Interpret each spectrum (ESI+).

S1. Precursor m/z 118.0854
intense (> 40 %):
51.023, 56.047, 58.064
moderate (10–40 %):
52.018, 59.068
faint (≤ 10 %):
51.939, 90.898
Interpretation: Composition C5H12NO2+; not identified further. (p = 0.91). Retention time: 1.4 min.

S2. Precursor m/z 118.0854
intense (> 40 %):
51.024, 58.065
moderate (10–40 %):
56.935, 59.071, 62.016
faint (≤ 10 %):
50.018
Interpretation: Composition C5H12NO2+; not identified further. (p = 1.00). Retention time: 1.4 min.

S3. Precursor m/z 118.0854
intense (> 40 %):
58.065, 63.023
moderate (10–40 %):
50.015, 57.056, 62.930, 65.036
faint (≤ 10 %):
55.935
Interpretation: Composition C5H12NO2+; not identified further. Likely class: Carboxylic acids and derivatives. (p = 1.00). Retention time: 1.6 min.

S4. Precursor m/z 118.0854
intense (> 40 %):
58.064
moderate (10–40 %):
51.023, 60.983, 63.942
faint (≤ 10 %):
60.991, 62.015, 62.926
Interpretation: Composition C5H12NO2+; not identified further. (p = 0.92). Retention time: 1.6 min.

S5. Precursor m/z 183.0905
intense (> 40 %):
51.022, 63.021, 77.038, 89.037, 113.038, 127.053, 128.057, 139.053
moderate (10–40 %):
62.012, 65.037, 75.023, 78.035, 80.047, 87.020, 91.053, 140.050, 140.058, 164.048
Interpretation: Main product ions: 139.053 C11H7+, 89.037 C7H5+, 77.038 C6H5+, 51.022 C4H3+. Ion C12H11N2+, likely [M+H]+ of C12H10N2; structure open. (p = 0.95). Retention time: 1.7 min.
Structure candidates for C12H10N2 [M+H]+, most likely first: 5,10-dihydrophenazine, c1ccc2c(c1)Nc1ccccc1N2 (0.07); 9H-carbazol-3-amine, Nc1ccc2[nH]c3ccccc3c2c1 (0.05); not listed (0.88)

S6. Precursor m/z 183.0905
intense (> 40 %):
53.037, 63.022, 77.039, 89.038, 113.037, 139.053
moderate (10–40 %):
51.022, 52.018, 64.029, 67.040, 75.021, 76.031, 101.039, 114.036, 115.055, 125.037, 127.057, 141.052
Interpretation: Assigned ions: 139.053 C11H7+, 113.037 C9H5+, 77.039 C6H5+. Ion C12H11N2+, likely [M+H]+ of C12H10N2; structure open. (p = 0.95). Retention time: 1.7 min.
Structure candidates for C12H10N2 [M+H]+, most likely first: 5,10-dihydrophenazine, c1ccc2c(c1)Nc1ccccc1N2 (0.07); 9H-carbazol-3-amine, Nc1ccc2[nH]c3ccccc3c2c1 (0.05); not listed (0.88)

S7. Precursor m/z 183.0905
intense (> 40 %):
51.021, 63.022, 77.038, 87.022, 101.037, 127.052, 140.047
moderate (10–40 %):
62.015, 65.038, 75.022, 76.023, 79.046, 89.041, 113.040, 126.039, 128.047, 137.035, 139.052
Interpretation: Assigned ions: 77.038 C6H5+, 63.022 C5H3+, 51.021 C4H3+. Ion C12H11N2+, likely [M+H]+ of C12H10N2; structure open. (p = 0.96). Retention time: 1.7 min.
Structure candidates for C12H10N2 [M+H]+, most likely first: 5,10-dihydrophenazine, c1ccc2c(c1)Nc1ccccc1N2 (0.07); 9H-carbazol-3-amine, Nc1ccc2[nH]c3ccccc3c2c1 (0.05); not listed (0.88)

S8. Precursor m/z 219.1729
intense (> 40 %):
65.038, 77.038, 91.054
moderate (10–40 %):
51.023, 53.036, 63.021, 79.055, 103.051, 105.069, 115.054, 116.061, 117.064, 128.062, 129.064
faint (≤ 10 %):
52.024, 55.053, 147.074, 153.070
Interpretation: Composition C15H23O+; not identified further. (p = 0.99). Retention time: 1.7 min.

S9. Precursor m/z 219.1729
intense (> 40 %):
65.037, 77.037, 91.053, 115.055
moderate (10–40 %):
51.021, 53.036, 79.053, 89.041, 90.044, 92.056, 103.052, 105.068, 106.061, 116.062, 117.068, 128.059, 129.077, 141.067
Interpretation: Peaks explained: 91.053 C7H7+, 77.037 C6H5+, 65.037 C5H5+. Composition C15H23O+; not identified further. (p = 0.99). Retention time: 1.8 min.

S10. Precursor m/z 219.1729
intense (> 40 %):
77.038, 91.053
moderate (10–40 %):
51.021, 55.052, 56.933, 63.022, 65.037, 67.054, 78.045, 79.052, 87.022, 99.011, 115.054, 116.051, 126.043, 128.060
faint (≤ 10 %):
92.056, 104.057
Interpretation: Composition C15H23O+; not identified further. (p = 0.99). Retention time: 1.8 min.

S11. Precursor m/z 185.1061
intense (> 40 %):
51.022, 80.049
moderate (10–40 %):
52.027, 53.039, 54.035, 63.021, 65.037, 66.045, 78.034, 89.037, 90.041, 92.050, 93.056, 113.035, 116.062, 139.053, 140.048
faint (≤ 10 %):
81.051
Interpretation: Peaks explained: 139.053 C11H7+, 80.049 C5H6N+, 53.039 C4H5+, 51.022 C4H3+. Ion C12H13N2+, likely [M+H]+ of C12H12N2; structure open. (p = 0.98). Retention time: 1.8 min.

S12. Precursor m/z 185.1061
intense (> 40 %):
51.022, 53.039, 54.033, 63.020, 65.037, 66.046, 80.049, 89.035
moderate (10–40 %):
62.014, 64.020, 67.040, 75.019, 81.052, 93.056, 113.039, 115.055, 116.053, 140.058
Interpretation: Ion C12H13N2+, likely [M+H]+ of C12H12N2; structure open. (p = 0.95). Retention time: 1.8 min.

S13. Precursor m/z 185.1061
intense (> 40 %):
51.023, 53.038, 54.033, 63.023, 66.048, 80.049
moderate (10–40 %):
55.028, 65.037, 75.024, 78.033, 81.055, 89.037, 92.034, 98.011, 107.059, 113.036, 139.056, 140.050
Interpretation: Ion C12H13N2+, likely [M+H]+ of C12H12N2; structure open. (p = 0.97). Retention time: 1.8 min.

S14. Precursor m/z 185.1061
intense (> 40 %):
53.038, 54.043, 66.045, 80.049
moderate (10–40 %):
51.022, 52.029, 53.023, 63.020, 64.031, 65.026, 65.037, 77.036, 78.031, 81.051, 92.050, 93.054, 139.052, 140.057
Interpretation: Main product ions: 92.050 C6H6N+, 80.049 C5H6N+, 65.037 C5H5+, 53.038 C4H5+, 51.022 C4H3+. Ion C12H13N2+, likely [M+H]+ of C12H12N2; structure open. (p = 0.95). Retention time: 1.8 min.

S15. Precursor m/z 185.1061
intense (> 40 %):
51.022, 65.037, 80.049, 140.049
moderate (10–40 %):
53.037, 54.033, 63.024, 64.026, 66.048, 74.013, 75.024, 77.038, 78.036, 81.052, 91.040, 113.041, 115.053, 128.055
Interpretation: Ion C12H13N2+, likely [M+H]+ of C12H12N2; structure open. (p = 0.96). Retention time: 1.8 min.

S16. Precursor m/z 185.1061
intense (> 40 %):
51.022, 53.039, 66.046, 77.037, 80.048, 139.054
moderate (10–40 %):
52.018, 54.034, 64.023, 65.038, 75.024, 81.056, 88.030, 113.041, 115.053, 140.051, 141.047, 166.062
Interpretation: Peaks explained: 80.048 C5H6N+, 53.039 C4H5+. Ion C12H13N2+, likely [M+H]+ of C12H12N2; structure open. (p = 0.97). Retention time: 1.8 min.

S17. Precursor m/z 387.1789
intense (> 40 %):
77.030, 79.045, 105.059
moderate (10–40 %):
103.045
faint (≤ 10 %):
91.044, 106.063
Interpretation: Unknown. Retention time: 1.9 min.

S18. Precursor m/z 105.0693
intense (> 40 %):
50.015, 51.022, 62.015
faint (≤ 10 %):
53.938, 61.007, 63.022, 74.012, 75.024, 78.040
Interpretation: Peaks explained: 63.022 C5H3+, 51.022 C4H3+. Composition C8H9+; not identified further. (p = 1.00). Retention time: 1.9 min.

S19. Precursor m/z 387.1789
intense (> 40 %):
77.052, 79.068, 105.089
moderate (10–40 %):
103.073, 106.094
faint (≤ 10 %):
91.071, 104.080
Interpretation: Not annotated. Retention time: 2.0 min.

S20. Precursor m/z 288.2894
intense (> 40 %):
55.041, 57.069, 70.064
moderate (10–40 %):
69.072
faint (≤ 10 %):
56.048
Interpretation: Composition C17H38NO2+; not identified further. Likely class: Fatty Acyls. (p = 1.00). Retention time: 2.0 min.

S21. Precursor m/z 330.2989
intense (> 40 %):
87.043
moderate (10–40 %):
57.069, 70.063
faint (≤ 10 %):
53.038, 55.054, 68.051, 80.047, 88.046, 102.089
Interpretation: Main product ions: 87.043 C4H7O2+, 57.069 C4H9+, 55.054 C4H7+, 53.038 C4H5+. Composition C19H40NO3+; not identified further. (p = 1.00). Retention time: 2.2 min.

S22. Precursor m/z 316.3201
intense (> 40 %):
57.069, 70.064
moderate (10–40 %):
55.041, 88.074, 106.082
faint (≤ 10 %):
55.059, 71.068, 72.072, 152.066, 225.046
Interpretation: Composition C19H42NO2+; not identified further. Likely class: Fatty Acyls. (p = 1.00). Retention time: 2.3 min.

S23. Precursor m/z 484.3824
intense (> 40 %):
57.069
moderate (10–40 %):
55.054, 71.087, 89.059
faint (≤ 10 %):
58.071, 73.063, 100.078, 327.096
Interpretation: Ion C24H54NO8+, likely [M+NH4]+ of C24H50O8; structure open. Likely class: Organooxygen compounds. (p = 0.91). Retention time: 2.3 min.
Structure candidates for C24H50O8 [M+NH4]+, most likely first: CCCCCCCCCCOCCOCCOCCOCCOCCOCCOCCO (0.50); CC(C)CCCCCCCOCCOCCOCCOCCOCCOCCOCCO (0.05); CCCCCCCCOCCOCCOCCOCCOCCOCCOCCOCC (0.04); not listed (0.41)

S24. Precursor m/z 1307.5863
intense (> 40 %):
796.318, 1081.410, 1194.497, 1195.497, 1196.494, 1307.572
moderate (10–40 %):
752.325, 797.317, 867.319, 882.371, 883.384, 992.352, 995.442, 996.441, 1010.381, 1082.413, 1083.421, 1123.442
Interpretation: Unassigned. Retention time: 2.4 min.

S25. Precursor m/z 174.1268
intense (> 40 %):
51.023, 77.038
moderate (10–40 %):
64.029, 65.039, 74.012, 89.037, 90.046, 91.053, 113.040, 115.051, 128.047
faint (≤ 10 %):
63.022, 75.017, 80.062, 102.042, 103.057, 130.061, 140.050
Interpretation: Composition C12H16N+; not identified further. (p = 1.00). Retention time: 2.4 min.

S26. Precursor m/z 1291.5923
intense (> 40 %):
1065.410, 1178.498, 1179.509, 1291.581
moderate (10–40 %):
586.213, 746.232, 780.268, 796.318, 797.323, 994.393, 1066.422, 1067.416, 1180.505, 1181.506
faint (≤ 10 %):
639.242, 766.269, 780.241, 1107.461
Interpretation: No annotation. Retention time: 2.4 min.

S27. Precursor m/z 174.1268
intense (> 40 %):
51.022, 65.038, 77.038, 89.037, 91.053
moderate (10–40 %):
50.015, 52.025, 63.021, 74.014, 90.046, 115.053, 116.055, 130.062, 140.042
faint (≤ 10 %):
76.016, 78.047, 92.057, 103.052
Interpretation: Main product ions: 91.053 C7H7+, 77.038 C6H5+, 65.038 C5H5+, 51.022 C4H3+. Composition C12H16N+; not identified further. (p = 1.00). Retention time: 2.4 min.

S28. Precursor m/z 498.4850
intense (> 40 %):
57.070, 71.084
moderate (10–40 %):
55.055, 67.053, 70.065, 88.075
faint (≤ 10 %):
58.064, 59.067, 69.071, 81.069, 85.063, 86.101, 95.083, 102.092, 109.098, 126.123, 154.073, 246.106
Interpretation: Composition C31H64NO3+; not identified further. (p = 0.93). Retention time: 2.5 min.

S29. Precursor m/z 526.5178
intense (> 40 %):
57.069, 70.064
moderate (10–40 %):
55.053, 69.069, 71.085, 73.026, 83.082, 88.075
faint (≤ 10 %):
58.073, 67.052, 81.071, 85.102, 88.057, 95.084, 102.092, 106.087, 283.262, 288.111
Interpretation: Composition C33H68NO3+; not identified further. (p = 0.96). Retention time: 2.6 min.

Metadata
Species: Antarctic bacteria
Instrument: Agilent QTOF
Preparation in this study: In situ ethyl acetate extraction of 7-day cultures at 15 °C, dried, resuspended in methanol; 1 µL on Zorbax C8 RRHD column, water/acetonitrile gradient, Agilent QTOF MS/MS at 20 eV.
Run details: medium: ES
Dataset: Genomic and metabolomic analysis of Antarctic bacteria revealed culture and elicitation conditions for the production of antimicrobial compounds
